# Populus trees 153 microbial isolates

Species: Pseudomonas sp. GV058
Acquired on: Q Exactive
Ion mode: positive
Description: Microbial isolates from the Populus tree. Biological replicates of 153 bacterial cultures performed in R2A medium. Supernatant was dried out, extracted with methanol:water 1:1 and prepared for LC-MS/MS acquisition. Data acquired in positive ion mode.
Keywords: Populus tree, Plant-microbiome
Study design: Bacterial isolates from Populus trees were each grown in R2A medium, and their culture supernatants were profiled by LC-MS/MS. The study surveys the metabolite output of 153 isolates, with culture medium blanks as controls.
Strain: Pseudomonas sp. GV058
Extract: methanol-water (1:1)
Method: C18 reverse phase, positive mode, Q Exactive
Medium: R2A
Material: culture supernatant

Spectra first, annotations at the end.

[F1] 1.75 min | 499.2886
ABUNDANT, above 30% of base peak:
311.172 [C14H23N4O4+] 283.177 [C13H23N4O3+] 212.103 [C9H14N3O3+]
LESS ABUNDANT, 5-30%:
499.289 [C22H39N6O7+ precursor] 424.256 [C20H34N5O5+] 396.261 [C19H34N5O4+] 312.175 284.180 189.124 [C8H17N2O3+] 155.082 [C7H11N2O2+] 129.102 [C6H13N2O+]
LOW ABUNDANCE, below 5%:
214.119 147.077 110.071
[F2] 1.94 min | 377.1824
ABUNDANT, above 30% of base peak:
279.134 [C14H19N2O4+] 155.082 [C7H11N2O2+] 127.087 [C6H11N2O+] 120.081 [C8H10N+]
LESS ABUNDANT, 5-30%:
377.182 [C18H25N4O5+ precursor] 359.172 [C18H23N4O4+] 320.161 [C16H22N3O4+] 302.150 [C16H20N3O3+] 274.156 [C15H20N3O2+] 223.108 [C11H15N2O3+] 197.129 [C10H17N2O2+] 188.071 [C11H10NO2+] 156.085 129.102 [C6H13N2O+]
[F3] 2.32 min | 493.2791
ABUNDANT, above 30% of base peak:
493.278 [C23H37N6O6+ precursor]
LESS ABUNDANT, 5-30%:
475.267 [C23H35N6O5+] 458.241 [C23H32N5O5+] 380.194 [C17H26N5O5+] 330.146 [C17H20N3O4+] 259.108 [C14H15N2O3+] 129.102 [C6H13N2O+]
LOW ABUNDANCE, below 5%:
390.203 [C20H28N3O5+] 358.140 299.150 251.176 [C14H23N2O2+] 231.113 [C13H15N2O2+] 199.119 [C8H15N4O2+] 120.081 [C8H10N+]
[F4] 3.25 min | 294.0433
ABUNDANT, above 30% of base peak:
294.043 [C13H12NO5S+ precursor] 276.033 [C13H10NO4S+] 137.006 [C7H5OS+]
LESS ABUNDANT, 5-30%:
250.053 [C12H12NO3S+] 205.032 [C11H9O2S+] 204.048 [C11H10NOS+]
LOW ABUNDANCE, below 5%:
277.036 232.043 [C12H10NO2S+] 205.052 167.016 [C8H7O2S+] 166.086 149.006 [C8H5OS+] 138.009 120.081
[F5] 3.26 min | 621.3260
ABUNDANT, above 30% of base peak:
405.214 387.203 320.124 [C15H18N3O5+] 286.140 [C12H20N3O5+] 258.145 [C11H20N3O4+] 120.081 [C8H10N+]
LESS ABUNDANT, 5-30%:
518.298 [C26H40N5O6+] 433.208 [C21H29N4O6+] 406.217 399.224 [C18H31N4O6+] 388.187 [C20H26N3O5+] 240.134 [C11H18N3O3+] 227.175 [C12H23N2O2+] 189.123 [C8H17N2O3+]
[F6] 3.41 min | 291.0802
ABUNDANT, above 30% of base peak:
291.080 [C14H15N2O3S+ precursor] 146.027 [C5H8NO2S+]
LESS ABUNDANT, 5-30%:
263.085 [C13H15N2O2S+] 219.059 [C11H11N2OS+] 174.022 [C6H8NO3S+] 130.065 [C9H8N+] 118.065 [C8H8N+]
LOW ABUNDANCE, below 5%:
192.033 160.022 147.031 128.017 118.032
[F7] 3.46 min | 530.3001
ABUNDANT, above 30% of base peak:
229.155 [C11H21N2O3+]
LESS ABUNDANT, 5-30%:
230.159 155.082 [C7H11N2O2+] 127.087 [C6H11N2O+] 120.081 [C8H10N+]
LOW ABUNDANCE, below 5%:
376.224 371.208 302.150 [C16H20N3O3+] 284.140 274.156 245.129 217.134
[F8] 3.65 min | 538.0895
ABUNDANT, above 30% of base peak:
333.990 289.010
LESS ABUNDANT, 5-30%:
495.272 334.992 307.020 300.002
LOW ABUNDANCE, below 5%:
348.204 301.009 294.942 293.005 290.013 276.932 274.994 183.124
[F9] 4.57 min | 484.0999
ABUNDANT, above 30% of base peak:
364.079 [C16H18N3O3S2+] 330.091 [C16H16N3O3S+] 247.021 219.026 121.029 [C7H5O2+]
LESS ABUNDANT, 5-30%:
438.095 [C22H20N3O3S2+] 309.037 243.059 [C13H11N2OS+] 231.077 [C12H11N2O3+] 197.071 [C12H9N2O+] 173.071 [C10H9N2O+] 173.038 158.060 [C10H8NO+] 130.065 [C9H8N+]
[F10] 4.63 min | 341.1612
ABUNDANT, above 30% of base peak:
341.161 [C18H21N4O3+ precursor] 298.106 [C15H14N4O3+•] 285.099 [C14H13N4O3+] 272.091 [C13H12N4O3+•] 257.104 [C13H13N4O2+]
LESS ABUNDANT, 5-30%:
323.151 [C18H19N4O2+] 286.102 258.107 248.212 222.004 214.097 [C12H12N3O+]
LOW ABUNDANCE, below 5%:
323.103 299.110 186.103 [C11H12N3+]
[F11] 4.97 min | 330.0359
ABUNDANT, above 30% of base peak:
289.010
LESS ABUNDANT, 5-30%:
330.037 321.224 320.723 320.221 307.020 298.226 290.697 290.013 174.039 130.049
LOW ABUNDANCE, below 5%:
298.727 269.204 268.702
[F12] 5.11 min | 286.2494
ABUNDANT, above 30% of base peak:
286.249 [C15H32N3O2+ precursor]
LESS ABUNDANT, 5-30%:
268.239 [C15H30N3O+] 265.203 245.129 226.217 [C14H28NO+]
LOW ABUNDANCE, below 5%:
265.704 227.221 227.201 [C14H27O2+] 209.190 [C14H25O+] 208.206 [C14H26N+] 123.117 123.080 [C8H11O+] 120.081 [C8H10N+] 114.067
[F13] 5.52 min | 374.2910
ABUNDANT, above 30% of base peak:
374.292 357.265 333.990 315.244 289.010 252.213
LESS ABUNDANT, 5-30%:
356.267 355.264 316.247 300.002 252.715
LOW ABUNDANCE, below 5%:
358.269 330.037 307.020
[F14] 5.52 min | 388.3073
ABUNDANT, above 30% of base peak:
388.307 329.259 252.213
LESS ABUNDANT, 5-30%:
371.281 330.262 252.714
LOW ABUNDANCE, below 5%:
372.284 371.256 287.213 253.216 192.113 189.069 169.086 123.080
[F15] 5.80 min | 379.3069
ABUNDANT, above 30% of base peak:
319.275 [C20H35N2O+] 302.248 [C20H32NO+]
LESS ABUNDANT, 5-30%:
379.307 [C21H39N4O2+ precursor] 361.297 [C21H37N4O+] 344.270 [C21H34N3O+] 320.278 303.252 290.248 [C19H32NO+] 156.077 [C6H10N3O2+]
LOW ABUNDANCE, below 5%:
362.300 291.252 224.237 136.087 128.082
[F16] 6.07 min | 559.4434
ABUNDANT, above 30% of base peak:
559.445 [C32H60N2NaO4+ precursor]
LESS ABUNDANT, 5-30%:
543.421 542.418 [C32H57NNaO4+] 253.221
LOW ABUNDANCE, below 5%:
517.423 [C31H58NaO4+] 517.332 501.402 500.397 [C29H53N2NaO3+•] 429.359 387.339 [C25H43N2O+] 305.173 253.722 192.113 123.080
[F17] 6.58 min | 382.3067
ABUNDANT, above 30% of base peak:
382.307 [C21H40N3O3+ precursor] 140.082 [C6H10N3O+]
LESS ABUNDANT, 5-30%:
364.296 [C21H38N3O2+] 322.275 [C20H36NO2+]
LOW ABUNDANCE, below 5%:
365.299 346.286 [C21H36N3O+] 323.278 304.264 141.085 137.057 124.087 [C6H10N3+] 123.081 123.042
[F18] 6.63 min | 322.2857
ABUNDANT, above 30% of base peak:
304.275 [C19H34N3+]
LESS ABUNDANT, 5-30%:
322.286 [C19H36N3O+ precursor] 305.279 136.087 [C7H10N3+]
[F19] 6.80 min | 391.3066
ABUNDANT, above 30% of base peak:
391.307 [C22H39N4O2+ precursor] 138.066 [C6H8N3O+]
LESS ABUNDANT, 5-30%:
306.280 [C20H36NO+] 253.264 [C16H33N2+] 155.093 [C6H11N4O+] 149.024 114.055 [C5H8NO2+]
LOW ABUNDANCE, below 5%:
373.297 363.312 331.275 [C21H35N2O+] 139.070 123.081 113.060
[F20] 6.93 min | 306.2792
ABUNDANT, above 30% of base peak:
306.280 [C20H36NO+ precursor]
LESS ABUNDANT, 5-30%:
288.269 [C20H34N+] 112.076 [C6H10NO+]
LOW ABUNDANCE, below 5%:
289.273 286.252 286.226 266.229 265.105 169.086 123.080 [C8H11O+] 115.075 113.060 111.080 [C7H11O+] 109.065 [C7H9O+]

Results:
F1 (499.2886): Ion C22H39N6O7+, likely [M+H]+ of C22H38N6O7; structure open. Likely class: Polypeptides. (p = 0.99)
F2 (377.1824): Ion C18H25N4O5+, likely [M+H]+ of C18H24N4O5; structure open. Likely class: Polypeptides.
Candidates for C18H24N4O5 [M+H]+, with the chance of each: NCC(=O)N1CCCC1C(=O)NC(Cc1ccccc1)C(=O)NCC(=O)O (in silico) 0.20; not listed 0.80
F3 (493.2791): Ion C23H37N6O6+, likely [M+H]+ of C23H36N6O6; structure open. (p = 0.91)
F4 (294.0433): Best formula C13H11NO5S as [M+H]+; not identified further.
F5 (621.3260): Ion C29H45N6O9+, likely [M+H]+ of C29H44N6O9; structure open. (p = 0.91)
F6 (291.0802): Tentative composition C14H15N2O3S+. (p = 0.69)
F7 (530.3001): Ion C27H40N5O6+, likely [M+H]+ of C27H39N5O6; structure open. Likely class: Polypeptides. (p = 0.97).
Candidates for C27H39N5O6 [M+H]+, with the chance of each: CCC(C)C(NC(=O)C1CCCN1C(=O)C(Cc1ccccc1)NC(=O)C1CCCN1C(=O)CN)C(=O)O 0.49; CC(C)CC(NC(=O)C1CCCN1C(=O)C(Cc1ccccc1)NC(=O)C1CCCN1C(=O)CN)C(=O)O 0.21; not listed 0.30
F8 (538.0895): Not annotated.
F9 (484.0999): Ion C23H22N3O5S2+, likely [M+H]+ of C23H21N3O5S2; structure open.
F10 (341.1612): Tentative composition C18H21N4O3+. (p = 0.65)
F11 (330.0359): No annotation.
F12 (286.2494): Ion C15H32N3O2+, likely [M+H]+ of C15H31N3O2; structure open. Likely class: Fatty Acyls. (p = 0.98).
Candidates for C15H31N3O2 [M+H]+, with the chance of each: 14-(diaminomethylideneamino)tetradecanoic acid, NC(N)=NCCCCCCCCCCCCCC(=O)O 0.31; not listed 0.69
F13 (374.2910): Unknown.
F14 (388.3073): Unassigned.
F15 (379.3069): Ion formula C21H39N4O2+; adduct and structure open. (p = 0.99)
F16 (559.4434): Level 4: C32H60N2O4 | [M+Na]+.
F17 (382.3067): Ion formula C21H40N3O3+; adduct and structure open. (p = 0.99)
F18 (322.2857): Ion C19H36N3O+, likely [M+H]+ of C19H35N3O; structure open.
F19 (391.3066): Best formula C22H38N4O2 as [M+H]+; not identified further.
F20 (306.2792): Ion formula C20H36NO+; adduct and structure open. May be an in-source fragment. (p = 0.98)
